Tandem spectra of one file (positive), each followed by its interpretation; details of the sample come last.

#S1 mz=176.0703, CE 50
120.081 [12](C8H10N+) 130.065 [100](C9H8N+)
132.045 [42](C8H6NO+) 148.076 [19](C9H10NO+)
158.060 [14](C10H8NO+)
Interpretation: Ion C10H10NO2+, likely [M+H]+ of C10H9NO2; structure open. (p = 0.91). RT 0.9 min.

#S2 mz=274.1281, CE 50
75.044 [100](C3H7O2+) 93.122 [51]
107.105 [55] 121.129 [54]
182.080 [63](C9H12NO3+)
Interpretation: Ion formula C12H20NO6+; adduct and structure open. This ion alone may not settle the call. (p = 0.93). RT 0.9 min.

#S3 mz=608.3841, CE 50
84.980 [8] 87.044 [14](C4H7O2+)
89.060 [100](C4H9O2+ (*CCOCCO)) 133.086 [32](C6H13O3+ (*CCOCCOCCO))
288.861 [9] 375.817 [9]
438.474 [9] 440.212 [10]
514.651 [9]
Interpretation: Best structure, with high confidence: HO-PEG13-OH, OCCOCCOCCOCCOCCOCCOCCOCCOCCOCCOCCOCCOCCO (C26H54O14, [M+NH4]+). Likely class: Organooxygen compounds. (p = 0.93). RT 0.9 min.
Possible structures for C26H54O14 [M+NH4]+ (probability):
  HO-PEG13-OH, OCCOCCOCCOCCOCCOCCOCCOCCOCCOCCOCCOCCOCCO: 0.93
  other: 0.07

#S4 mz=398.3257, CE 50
60.081 [14](C3H10N+) 85.028 [100](C4H5O2+)
116.897 [10] 120.028 [10]
Interpretation: Ion formula C23H44NO4+; adduct and structure open. Likely class: Fatty Acyls. (p = 0.93). RT 0.9 min.

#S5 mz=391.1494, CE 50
140.132 [29] 152.071 [100](C8H10NO2+)
162.056 [36](C9H8NO2+) 166.050 [86](C8H8NO3+)
180.066 [60](C9H10NO3+) 247.975 [34]
271.108 [71](C15H15N2O3+) 281.092 [88](C16H13N2O3+)
299.102 [94](C16H15N2O4+) 313.118 [64](C17H17N2O4+)
331.128 [38](C17H19N2O5+) 359.123 [76](C18H19N2O6+)
Interpretation: Ion C19H23N2O7+, likely [M+H]+ of C19H22N2O7; structure open. (p = 0.76). RT 0.9 min.

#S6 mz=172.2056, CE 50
41.038 [7](C3H5+) 42.034 [6]
43.054 [14](C3H7+) 44.049 [3](C2H6N+)
46.065 [31](C2H8N+) 57.070 [16](C4H9+)
67.054 [5] 71.085 [8](C5H11+)
85.101 [5](C6H13+) 109.101 [5]
172.206 [100](C11H26N+ precursor)
Interpretation: Ion C11H26N+, likely [M+H]+ of C11H25N; structure open. Likely class: Organonitrogen compounds. (p = 0.95). RT 0.9 min.
Possible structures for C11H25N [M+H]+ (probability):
  N,N-dimethylnonan-1-amine, CCCCCCCCCN(C)C: 0.46
  other: 0.54

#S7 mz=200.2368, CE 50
57.070 [100](C4H9+) 71.085 [47](C5H11+)
85.101 [18](C6H13+) 148.982 [4]
200.237 [44](C13H30N+ precursor)
Interpretation: Ion formula C13H30N+; adduct and structure open. Likely class: Organonitrogen compounds. (p = 1.00). RT 0.9 min.

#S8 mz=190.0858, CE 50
54.064 [23] 126.140 [23]
130.065 [100](C9H8N+) 144.834 [21]
158.060 [25](C10H8NO+) 175.050 [21]
Interpretation: Ion C11H12NO2+, likely [M+H]+ of C11H11NO2; structure open. (p = 0.95). RT 1.0 min.

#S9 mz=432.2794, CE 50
74.019 [8] 89.060 [100](C4H9O2+)
105.852 [9] 133.086 [42](C6H13O3+)
216.207 [8]
Interpretation: Ion formula C18H42NO10+; adduct and structure open. (p = 0.93). RT 1.0 min.

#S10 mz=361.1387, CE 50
199.123 [15](C13H15N2+) 200.095 [25](C12H12N2O+•)
213.103 [27] 227.117 [17](C14H15N2O+)
255.113 [54](C15H15N2O2+) 273.124 [100](C15H17N2O3+)
283.109 [38] 301.119 [52]
361.142 [26](C18H21N2O6+ precursor)
Interpretation: Ion C18H21N2O6+, likely [M+H]+ of C18H20N2O6; structure open. (p = 0.94). RT 1.0 min.
Possible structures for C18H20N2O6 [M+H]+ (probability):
  CC1=C(CCC(=O)O)C(=Cc2[nH]c(C=O)c(C)c2CCC(=O)O)NC1=O (in silico): 0.09
  Cc1c(-c2[nH]c(C=O)c(CCC(=O)O)c2C)[nH]c(C=O)c1CCC(=O)O (in silico): 0.03
  Cc1c(C=O)[nH]c(-c2[nH]c(C=O)c(C)c2CCC(=O)O)c1CCC(=O)O (in silico): 0.03
  other: 0.85

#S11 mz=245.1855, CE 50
72.081 [100](C4H10N+) 86.096 [45](C5H12N+)
93.114 [21] 121.854 [21]
227.084 [24]
Interpretation: Ion formula C12H25N2O3+; adduct and structure open. Likely class: Carboxylic acids and derivatives. (p = 0.96). RT 1.0 min.
Possible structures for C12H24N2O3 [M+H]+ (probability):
  H-Leu-Ile-OH, CCC(C)C(NC(=O)C(N)CC(C)C)C(=O)O: 0.16
  other: 0.84

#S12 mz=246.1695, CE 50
85.029 [100](C4H5O2+) 111.880 [21]
115.854 [21] 142.842 [23]
143.949 [19]
Interpretation: Ion formula C12H24NO4+; adduct and structure open. (p = 0.98). RT 1.0 min.

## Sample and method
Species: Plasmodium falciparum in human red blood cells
Acquired on: Thermo Orbitrap Exploris 240
Material: red blood cells
Time: 12 h
Health: infected
Strain: PfD7-GFP
Treatment: vehicle (DMSO)
Run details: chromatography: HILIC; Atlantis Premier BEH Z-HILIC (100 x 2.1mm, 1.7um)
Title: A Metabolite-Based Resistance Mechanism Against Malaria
